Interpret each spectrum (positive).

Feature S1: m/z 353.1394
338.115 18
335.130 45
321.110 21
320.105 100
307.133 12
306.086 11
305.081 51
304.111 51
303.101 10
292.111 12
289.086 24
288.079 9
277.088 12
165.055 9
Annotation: Ion formula C21H21O5+; adduct and structure open. Observed at 242 s.
Peak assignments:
165.055: C9H9O3+
277.088: C18H13O3+
289.086: C19H13O3+
292.111: C19H16O3+•
303.101: C20H15O3+
304.111: C20H16O3+•
305.081: C19H13O4+
307.133: C20H19O3+
320.105: C20H16O4+•
335.130: C21H19O4+
338.115: C20H18O5+•

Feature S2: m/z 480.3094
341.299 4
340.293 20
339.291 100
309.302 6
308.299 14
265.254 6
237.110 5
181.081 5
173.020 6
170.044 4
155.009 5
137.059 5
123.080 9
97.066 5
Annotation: Lipid: LPE 18:1 (C23H46NO7P, [M+H]+). Observed at 304 s.
Peak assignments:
97.066: C6H9O+
170.044: C7H8NO4+
265.254: C18H33O+
339.291: C21H39O3+

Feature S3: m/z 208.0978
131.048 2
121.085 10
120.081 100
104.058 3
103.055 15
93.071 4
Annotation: Level 2: N-acetylphenylalanine | C11H13NO3 | [M+H]+ | c1cccc(CC(NC(C)=O)C(=O)O)c1 Stereochemistry is not determined. Observed at 165 s.
Peak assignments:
93.071: C7H9+ from *Cc1ccccc1
103.055: C8H7+
120.081: C8H10N+ phenylalanine immonium

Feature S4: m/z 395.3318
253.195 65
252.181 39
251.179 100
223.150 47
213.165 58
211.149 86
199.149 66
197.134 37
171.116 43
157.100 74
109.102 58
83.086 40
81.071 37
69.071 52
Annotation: Ion formula C28H43O+; adduct and structure open. Likely class: Steroids and steroid derivatives. Observed at 355 s.
Possible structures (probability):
20% Cerevisterol, CC(C)C(C)C=CC(C)C1CCC2C3=CC(O)C4(O)CC(O)CCC4(C)C3CCC21C as [M+H-2H2O]+
14% ergosta-5,7,22,24(28)-tetraen-3beta-ol, C=C(C=CC(C)C1CCC2C3=CC=C4CC(O)CCC4(C)C3CCC21C)C(C)C as [M+H]+
6% 2beta,3beta,12alpha-trihydroxyergosta-7,22-diene, CC(C)C(C)C=CC(C)C1CCC2C3=CCC4CC(O)C(O)CC4(C)C3CC(O)C21C as [M+H-2H2O]+
60% none of these
Peak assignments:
69.071: C5H9+
81.071: C6H9+
83.086: C6H11+
109.102: C8H13+
197.134: C15H17+
199.149: C15H19+
211.149: C16H19+
213.165: C16H21+
223.150: C17H19+
251.179: C19H23+
253.195: C19H25+

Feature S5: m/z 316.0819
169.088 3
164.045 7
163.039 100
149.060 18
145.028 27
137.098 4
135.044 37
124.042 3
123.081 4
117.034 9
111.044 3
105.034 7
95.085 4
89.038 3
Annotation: Ion formula C16H14NO6+; adduct and structure open. Observed at 187 s.
Peak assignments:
105.034: C7H5O+
117.034: C8H5O+
135.044: C8H7O2+
145.028: C9H5O2+
149.060: C9H9O2+
163.039: C9H7O3+

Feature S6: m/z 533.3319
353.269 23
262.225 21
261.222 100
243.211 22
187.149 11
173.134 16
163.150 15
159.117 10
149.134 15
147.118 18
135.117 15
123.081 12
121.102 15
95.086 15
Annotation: Likely formula C27H48O10 ([M+H]+, ion C27H49O10+). Observed at 253 s.
Peak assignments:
95.086: C7H11+
121.102: C9H13+
135.117: C10H15+
147.118: C11H15+
149.134: C11H17+
159.117: C12H15+
173.134: C13H17+
187.149: C14H19+
243.211: C18H27+
261.222: C18H29O+
353.269: C21H37O4+

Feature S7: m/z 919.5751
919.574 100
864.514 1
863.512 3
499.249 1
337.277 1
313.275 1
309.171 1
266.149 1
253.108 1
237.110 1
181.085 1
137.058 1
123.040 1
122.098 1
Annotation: Unknown. Observed at 452 s.

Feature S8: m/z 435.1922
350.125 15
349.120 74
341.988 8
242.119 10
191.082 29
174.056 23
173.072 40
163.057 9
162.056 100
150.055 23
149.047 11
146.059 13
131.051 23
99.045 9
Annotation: Ion formula C25H27N2O5+; adduct and structure open. Observed at 261 s.
Peak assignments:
99.045: C5H7O2+
131.051: C9H7O+
149.047: C8H7NO2+•
150.055: C8H8NO2+
162.056: C9H8NO2+
173.072: C10H9N2O+
174.056: C10H8NO2+
191.082: C10H11N2O2+
242.119: C15H16NO2+
349.120: C20H17N2O4+

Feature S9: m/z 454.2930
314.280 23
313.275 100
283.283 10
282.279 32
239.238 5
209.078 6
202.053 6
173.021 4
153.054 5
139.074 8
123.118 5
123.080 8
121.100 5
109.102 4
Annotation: Lipid: LPE 16:0 (C21H44NO7P, [M+H]+). Observed at 298 s.
Peak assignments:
109.102: C8H13+
123.118: C9H15+
153.054: C8H9O3+
173.021: C3H10O6P+
239.238: C16H31O+
282.279: C18H36NO+
313.275: C19H37O3+

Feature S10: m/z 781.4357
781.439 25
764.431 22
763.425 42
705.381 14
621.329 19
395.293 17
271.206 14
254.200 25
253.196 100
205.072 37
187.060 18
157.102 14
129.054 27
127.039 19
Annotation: Likely formula C41H64O14 ([M+H]+, ion C41H65O14+). Likely class: Steroids and steroid derivatives. Observed at 249 s.
Peak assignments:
127.039: C6H7O3+
129.054: C6H9O3+
157.102: C12H13+
187.060: C8H11O5+
205.072: C8H13O6+
253.196: C19H25+
271.206: C19H27O+
395.293: C27H39O2+
621.329: C33H49O11+
763.425: C41H63O13+
781.439: C41H65O14+ (precursor)

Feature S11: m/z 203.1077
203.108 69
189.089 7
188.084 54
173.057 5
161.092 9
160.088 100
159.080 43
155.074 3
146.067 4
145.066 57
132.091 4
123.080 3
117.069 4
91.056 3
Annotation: Ion formula C13H15O2+; adduct and structure open. Observed at 213 s.
Possible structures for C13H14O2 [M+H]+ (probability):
15% 2,3,5,7-tetramethylchromen-4-one, Cc1cc(C)c2c(=O)c(C)c(C)oc2c1
9% 2,3,6,7-tetramethylchromen-4-one, Cc1cc2oc(C)c(C)c(=O)c2cc1C
76% none of these
Peak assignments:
145.066: C10H9O+
159.080: C11H11O+
160.088: C11H12O+•
188.084: C12H12O2+•
203.108: C13H15O2+ (precursor)

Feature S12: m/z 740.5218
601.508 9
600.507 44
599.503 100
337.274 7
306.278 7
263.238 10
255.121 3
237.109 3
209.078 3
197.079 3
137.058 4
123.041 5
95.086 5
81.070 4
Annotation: PE 36:4, C41H74NO8P, [M+H]+; phosphatidylethanolamine by its class-specific fragments. Observed at 554 s.
Peak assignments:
95.086: C7H11+
263.238: C18H31O+
306.278: C20H36NO+
337.274: C21H37O3+
599.503: C39H67O4+

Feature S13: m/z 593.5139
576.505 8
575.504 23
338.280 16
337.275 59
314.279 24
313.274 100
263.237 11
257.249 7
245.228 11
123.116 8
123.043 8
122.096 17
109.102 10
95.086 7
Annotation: Likely formula C37H68O5 ([M+H]+, ion C37H69O5+). Likely class: Glycerolipids. Observed at 451 s.
Peak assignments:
95.086: C7H11+
109.102: C8H13+
245.228: C18H29+
257.249: C16H33O2+
263.237: C18H31O+
313.274: C19H37O3+
337.275: C21H37O3+
575.504: C37H67O4+

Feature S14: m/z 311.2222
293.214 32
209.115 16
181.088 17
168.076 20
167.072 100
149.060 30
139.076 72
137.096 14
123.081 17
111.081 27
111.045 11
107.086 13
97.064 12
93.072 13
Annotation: Ion formula C18H31O4+; adduct and structure open. Observed at 259 s.
Peak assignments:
97.064: C6H9O+
107.086: C8H11+
111.045: C6H7O2+
111.081: C7H11O+
137.096: C9H13O+
139.076: C8H11O2+
149.060: C9H9O2+
167.072: C9H11O3+
181.088: C10H13O3+
293.214: C18H29O3+

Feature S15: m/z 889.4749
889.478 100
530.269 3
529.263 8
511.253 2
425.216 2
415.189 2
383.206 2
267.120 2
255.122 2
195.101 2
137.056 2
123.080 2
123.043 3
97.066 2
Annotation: Likely formula C42H74O18 ([M+Na]+, ion C42H74NaO18+). Likely class: Peptidomimetics. This ion alone may not settle the call. Observed at 340 s.
Peak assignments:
97.066: C6H9O+
267.120: C12H20NaO5+
889.478: C42H74NaO18+ (precursor)

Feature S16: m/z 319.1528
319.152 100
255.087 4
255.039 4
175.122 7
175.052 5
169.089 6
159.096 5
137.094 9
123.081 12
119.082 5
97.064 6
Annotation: Not annotated. Observed at 170 s.

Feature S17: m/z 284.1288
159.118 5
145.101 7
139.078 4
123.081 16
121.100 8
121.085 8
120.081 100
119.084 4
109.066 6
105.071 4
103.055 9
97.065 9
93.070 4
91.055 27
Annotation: Likely formula C17H17NO3 ([M+H]+, ion C17H18NO3+). Observed at 227 s.
Possible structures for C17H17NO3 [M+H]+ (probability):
19% O=C(Cc1ccccc1)NC(Cc1ccccc1)C(=O)O
81% none of these
Peak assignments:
91.055: C7H7+
93.070: C7H9+
97.065: C6H9O+
103.055: C8H7+
105.071: C8H9+
109.066: C7H9O+
120.081: C8H10N+
145.101: C11H13+
159.118: C12H15+

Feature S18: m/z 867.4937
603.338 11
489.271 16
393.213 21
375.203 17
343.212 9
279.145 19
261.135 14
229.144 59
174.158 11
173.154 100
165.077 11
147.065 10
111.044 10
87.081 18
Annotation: Likely formula C42H74O18 ([M+H]+, ion C42H75O18+). Likely class: Peptidomimetics. Observed at 341 s.
Possible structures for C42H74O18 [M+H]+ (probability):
24% CCC(C)C(O)C(=O)OC(C(=O)OC(C(=O)OCC(O)C(O)C(O)C(O)COC(=O)C(OC(=O)C(OC(=O)C(O)C(C)CC)C(C)CC)C(C)CC)C(C)CC)C(C)CC
9% CCC(C)C(O)C(=O)OC(C(=O)OC(C(=O)OC(C(=O)OC(C(=O)OC(C(=O)OCC(O)C(O)C(O)C(O)CO)C(C)CC)C(C)CC)C(C)CC)C(C)CC)C(C)CC (in silico)
67% none of these
Peak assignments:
87.081: C5H11O+
111.044: C6H7O2+
147.065: C6H11O4+
165.077: C6H13O5+
173.154: C10H21O2+
229.144: C12H21O4+
261.135: C12H21O6+
279.145: C12H23O7+
343.212: C18H31O6+
375.203: C18H31O8+
393.213: C18H33O9+
489.271: C24H41O10+
603.338: C30H51O12+

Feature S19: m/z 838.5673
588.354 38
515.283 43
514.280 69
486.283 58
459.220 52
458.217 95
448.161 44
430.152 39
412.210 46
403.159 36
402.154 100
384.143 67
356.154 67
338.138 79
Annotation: No confident match or formula. Observed at 419 s.

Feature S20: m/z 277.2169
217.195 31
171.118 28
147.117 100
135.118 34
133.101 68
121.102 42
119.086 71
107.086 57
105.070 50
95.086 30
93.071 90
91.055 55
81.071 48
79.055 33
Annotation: Ion formula C18H29O2+; adduct and structure open. Observed at 289 s.
Peak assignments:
79.055: C6H7+
81.071: C6H9+
91.055: C7H7+
93.071: C7H9+
95.086: C7H11+
105.070: C8H9+
107.086: C8H11+
119.086: C9H11+
121.102: C9H13+
133.101: C10H13+
135.118: C10H15+
147.117: C11H15+
217.195: C16H25+

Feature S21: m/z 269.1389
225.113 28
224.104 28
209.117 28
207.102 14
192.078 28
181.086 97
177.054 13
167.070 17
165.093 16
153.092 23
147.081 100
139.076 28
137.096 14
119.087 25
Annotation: Ion formula C14H21O5+; adduct and structure open. Observed at 191 s.
Peak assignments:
119.087: C9H11+
137.096: C9H13O+
139.076: C8H11O2+
147.081: C10H11O+
153.092: C9H13O2+
165.093: C10H13O2+
167.070: C9H11O3+
181.086: C10H13O3+
192.078: C11H12O3+•
207.102: C12H15O3+
209.117: C12H17O3+
224.104: C12H16O4+•
225.113: C12H17O4+

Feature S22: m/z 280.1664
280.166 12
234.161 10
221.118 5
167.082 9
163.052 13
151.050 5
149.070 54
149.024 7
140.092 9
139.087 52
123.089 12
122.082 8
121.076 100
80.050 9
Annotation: Likely formula C14H21N3O3 ([M+H]+, ion C14H22N3O3+). Observed at 187 s.
Possible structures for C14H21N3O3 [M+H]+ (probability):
6% Cc1nc(C)c(C(=O)NC(CC(C)C)C(=O)O)nc1C
4% CCC(C)C(NC(=O)c1nc(C)c(C)nc1C)C(=O)O
90% none of these
Peak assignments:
80.050: C5H6N+
121.076: C7H9N2+
139.087: C7H11N2O+
149.024: C8H5O3+
149.070: C8H9N2O+
151.050: C7H7N2O2+
167.082: C8H11N2O2+
221.118: C13H17O3+
234.161: C13H20N3O+
280.166: C14H22N3O3+ (precursor)

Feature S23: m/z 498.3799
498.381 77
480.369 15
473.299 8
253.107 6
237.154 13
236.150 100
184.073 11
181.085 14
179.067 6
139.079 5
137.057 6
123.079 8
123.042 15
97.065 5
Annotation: lyso-DGTS or lyso-DGTA betaine lipid; LDGTS 18:2; C28H51NO6; [M+H]+. Observed at 305 s.
Peak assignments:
97.065: C6H9O+
236.150: C10H22NO5+
253.107: C13H17O5+
480.369: C28H50NO5+
498.381: C28H52NO6+ (precursor)

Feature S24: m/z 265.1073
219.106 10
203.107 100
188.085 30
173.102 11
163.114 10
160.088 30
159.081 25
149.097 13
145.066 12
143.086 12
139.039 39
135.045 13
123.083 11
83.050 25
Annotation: Likely formula C14H16O5 ([M+H]+, ion C14H17O5+). Observed at 214 s.
Possible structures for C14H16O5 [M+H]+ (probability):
19% Infectopyrone, COc1cc(C(C)=CC(C)=CC(=O)O)oc(=O)c1C
81% none of these
Peak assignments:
83.050: C5H7O+
135.045: C8H7O2+
139.039: C7H7O3+
143.086: C11H11+
145.066: C10H9O+
149.097: C10H13O+
159.081: C11H11O+
160.088: C11H12O+•
163.114: C11H15O+
188.085: C12H12O2+•
203.107: C13H15O2+

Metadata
Sample origin: Subramaniula flavipila
Mass spectrometer: impact HD
Preparation in this study: Fungi grown on Cheerios-based solid medium, extracted, and analysed by LC-MS/MS on a Bruker impact HD QTOF.
Medium: Cheerios-based medium
Material: fungal culture extract
Project: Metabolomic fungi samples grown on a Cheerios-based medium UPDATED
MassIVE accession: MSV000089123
